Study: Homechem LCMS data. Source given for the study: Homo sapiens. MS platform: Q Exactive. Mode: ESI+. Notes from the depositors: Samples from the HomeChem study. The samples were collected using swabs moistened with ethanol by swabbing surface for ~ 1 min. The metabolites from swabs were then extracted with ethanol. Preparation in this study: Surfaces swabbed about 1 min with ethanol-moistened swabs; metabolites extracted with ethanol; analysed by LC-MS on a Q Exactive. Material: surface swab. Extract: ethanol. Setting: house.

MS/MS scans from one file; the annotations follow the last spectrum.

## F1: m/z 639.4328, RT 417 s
86.0965 185 C5H12N+
100.1121 999 C6H14N+
172.1332 55 C9H18NO2+
228.1595 180 C12H22NO3+
285.2171 101 C15H29N2O3+
299.2329 256 C16H31N2O3+
327.2278 207 C17H31N2O4+
611.4378 233 C32H59N4O7+
639.4339 91 C33H59N4O8+ (precursor)
## F2: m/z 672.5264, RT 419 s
83.0857 45 C6H11+
85.1012 453 C6H13+
87.0441 139 C4H7O2+
89.0597 999 C4H9O2+
97.1012 90 C7H13+
99.1168 64 C7H15+
111.1168 52 C8H15+
117.0910 203 C6H13O2+
133.0859 209 C6H13O3+
177.1120 104 C8H17O4+
257.2472 102 C16H33O2+
301.2734 67 C18H37O3+
## F3: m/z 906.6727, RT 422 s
83.0855 51 C6H11+
85.1012 365 C6H13+
87.0441 230 C4H7O2+
89.0597 999 C4H9O2+
97.1012 63 C7H13+
99.1168 41 C7H15+
111.1168 52 C8H15+
113.0596 41 C6H9O2+
117.0911 230 C6H13O2+
133.0858 287 C6H13O3+
177.1124 85 C8H17O4+
257.2469 91 C16H33O2+
301.2752 46
809.5565 260
906.6792 46 C45H96NO16+ (precursor)
## F4: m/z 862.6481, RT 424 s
83.0856 45 C6H11+
85.1013 371 C6H13+
87.0441 226 C4H7O2+
89.0597 999 C4H9O2+
97.1011 88 C7H13+
99.1166 52 C7H15+
111.1168 59 C8H15+
117.0909 278 C6H13O2+
129.0907 40 C7H13O2+
133.0859 252 C6H13O3+
161.1175 51 C8H17O3+
177.1122 104 C8H17O4+
257.2474 111 C16H33O2+
301.2746 50 C18H37O3+
765.5324 151
## F5: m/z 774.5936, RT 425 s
83.0858 57 C6H11+
85.1013 399 C6H13+
87.0442 199 C4H7O2+
89.0598 999 C4H9O2+
97.1012 86 C7H13+
99.1167 49 C7H15+
111.1168 44 C8H15+
117.0910 265 C6H13O2+
133.0860 252 C6H13O3+
161.1172 45 C8H17O3+
177.1120 113 C8H17O4+
213.2212 42 C14H29O+
257.2480 108 C16H33O2+
301.2730 54 C18H37O3+
677.4816 45
## F6: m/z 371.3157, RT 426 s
81.0700 68 C6H9+
83.0856 56 C6H11+
85.0649 65 C5H9O+
85.1011 72 C6H13+
95.0856 144 C7H11+
97.0648 999 C6H9O+
109.1011 60 C8H13+
115.0754 241 C6H11O2+
239.2376 44 C16H31O+
## F7: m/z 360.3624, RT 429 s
91.0542 461 C7H7+
119.0855 90 C9H11+
268.2998 313 C18H38N+
360.3624 999 C25H46N+ (precursor)
## F8: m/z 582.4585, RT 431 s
85.1013 462 C6H13+
87.0441 150 C4H7O2+
89.0597 999 C4H9O2+
95.0858 52 C7H11+
97.0647 113 C6H9O+
97.1013 106 C7H13+
99.1165 72 C7H15+
101.0598 191 C5H9O2+
111.1169 70 C8H15+
115.0753 412 C6H11O2+
117.0909 130 C6H13O2+
133.0858 168 C6H13O3+
169.1950 51 C12H25+
177.1123 150 C8H17O4+
199.1691 80 C12H23O2+
257.2491 98
301.2737 80 C18H37O3+
582.4649 257
## F9: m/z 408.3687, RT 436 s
85.1013 223 C6H13+
87.0442 103 C4H7O2+
89.0598 999
97.1012 58 C7H13+
131.1065 60 C7H15O2+
195.1228 40 C8H19O5+
257.2475 87
315.2893 120 C19H39O3+
391.3412 106 C22H47O5+
## F10: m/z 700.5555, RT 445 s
83.0856 46 C6H11+
85.1013 440 C6H13+
87.0442 163 C4H7O2+
89.0598 999 C4H9O2+
97.1012 87 C7H13+
99.1168 56 C7H15+
117.0910 230 C6H13O2+
133.0859 146 C6H13O3+
177.1120 114 C8H17O4+
257.2477 150 C16H33O2+
301.2738 75 C18H37O3+
## F11: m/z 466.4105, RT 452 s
85.1013 278 C6H13+
87.0442 107 C4H7O2+
89.0597 999
97.1013 68 C7H13+
131.1067 135 C7H15O2+
257.2477 90
315.2883 93
449.3833 66 C25H53O6+
## F12: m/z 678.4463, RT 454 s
85.1013 68 C6H13+
86.0965 111 C5H12N+
89.0597 445
117.0911 40 C6H13O2+
124.9998 46 C2H6O4P+
133.0859 280
177.1125 57
184.0732 999 C5H15NO4P+
581.4601 134
598.4914 70

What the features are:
F1 (639.4328): Ion C33H59N4O8+, likely [M+H]+ of C33H58N4O8; structure open. Class: Peptidomimetics. (p = 1.00).
Possible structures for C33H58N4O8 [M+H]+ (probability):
  Sporidesmolide-I, CC(C)CC1N=C(O)C(C(C)C)N=C(O)C(C(C)C)OC(=O)C(CC(C)C)N(C)C(=O)C(C(C)C)N=C(O)C(C(C)C)OC1=O 0.30
  CC(C)CC1NC(=O)C(C(C)C)NC(=O)CC(C)COC(=O)C(CC(C)C)N(C)C(=O)C(C(C)C)NC(=O)C(C(C)C)OC1=O 0.15
  something else 0.55
F2 (672.5264): Ion C34H74NO11+, likely [M+NH4]+ of C34H70O11; structure open. Class: Organooxygen compounds. (p = 0.96)
F3 (906.6727): Ion C45H96NO16+, likely [M+NH4]+ of C45H92O16; structure open.
Possible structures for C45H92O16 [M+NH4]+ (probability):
  CCCCCCCCCCCCCCCOCCOCCOCCOCCOCCOCCOCCOCCOCCOCCOCCOCCOCCOCCOCCO 0.22
  something else 0.78
F4 (862.6481): Ion C43H92NO15+, likely [M+NH4]+ of C43H88O15; structure open. Class: Organooxygen compounds. (p = 0.93).
Possible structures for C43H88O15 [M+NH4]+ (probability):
  CCCCCCCCCCCCCCCOCCOCCOCCOCCOCCOCCOCCOCCOCCOCCOCCOCCOCCOCCO 0.30
  something else 0.70
F5 (774.5936): Ion C39H84NO13+, likely [M+NH4]+ of C39H80O13; structure open. Class: Organooxygen compounds. (p = 0.95).
Possible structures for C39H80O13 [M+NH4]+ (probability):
  CCCCCCCCCCCCCCCOCCOCCOCCOCCOCCOCCOCCOCCOCCOCCOCCOCCO 0.49
  something else 0.51
F6 (371.3157): The ion is C22H43O4+. This ion alone may not settle the call.
F7 (360.3624): [M]+ of C25H46N: Cetalkonium, CCCCCCCCCCCCCCCC[N+](C)(C)Cc1ccccc1, or an isomer much like it. Class: Benzene and substituted derivatives. (p = 0.97).
Possible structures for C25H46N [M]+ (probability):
  Cetalkonium, CCCCCCCCCCCCCCCC[N+](C)(C)Cc1ccccc1 0.97
  something else 0.03
F8 (582.4585): Ion C30H64NO9+, likely [M+NH4]+ of C30H60O9; structure open.
Possible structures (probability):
  C=COCCOCCOCCOCCOCCOCCOCCOCCOCCCCCCCCCCCC as [M+NH4]+ 0.09
  CCCCCCCCCCCCOCCOCCOCCOCCOCCOCCOCCOCCOCCN as [M+H]+ 0.08
  CCCCCCCCCCCCOCCOCCOCCOCCOCCOCCOCC1COC(C)(C)O1 as [M+NH4]+ (in silico) 0.03
  something else 0.80
F9 (408.3687): Ion C22H50NO5+, likely [M+NH4]+ of C22H46O5; structure open. Class: Organooxygen compounds.
Possible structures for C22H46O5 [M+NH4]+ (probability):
  CCCCCCCCCCCCOCCOCCOCC(C)OCC(C)O (in silico) 0.05
  2-[2-[2-(2-tetradecoxyethoxy)ethoxy]ethoxy]ethanol, CCCCCCCCCCCCCCOCCOCCOCCOCCO 0.05
  something else 0.90
F10 (700.5555): Ion C36H78NO11+, likely [M+NH4]+ of C36H74O11; structure open. Class: Organooxygen compounds.
Possible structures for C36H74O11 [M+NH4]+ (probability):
  CCCCCCCCCCCCCCCCOCCOCCOCCOCCOCCOCCOCCOCCOCCOCCO 0.50
  something else 0.50
F11 (466.4105): Ion C25H56NO6+, likely [M+NH4]+ of C25H52O6; structure open. Class: Organooxygen compounds.
Possible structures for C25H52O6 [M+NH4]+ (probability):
  CCCCCCCCCCCCOCCOCCOCC(C)OCC(C)OCC(C)O (in silico) 0.11
  CCCCCCCCCCCCOCC(C)OCC(C)OCC(C)OCCOCCO 0.06
  something else 0.83
F12 (678.4463): Lipid: PC O-30:7 (C38H64NO7P, [M+H]+).
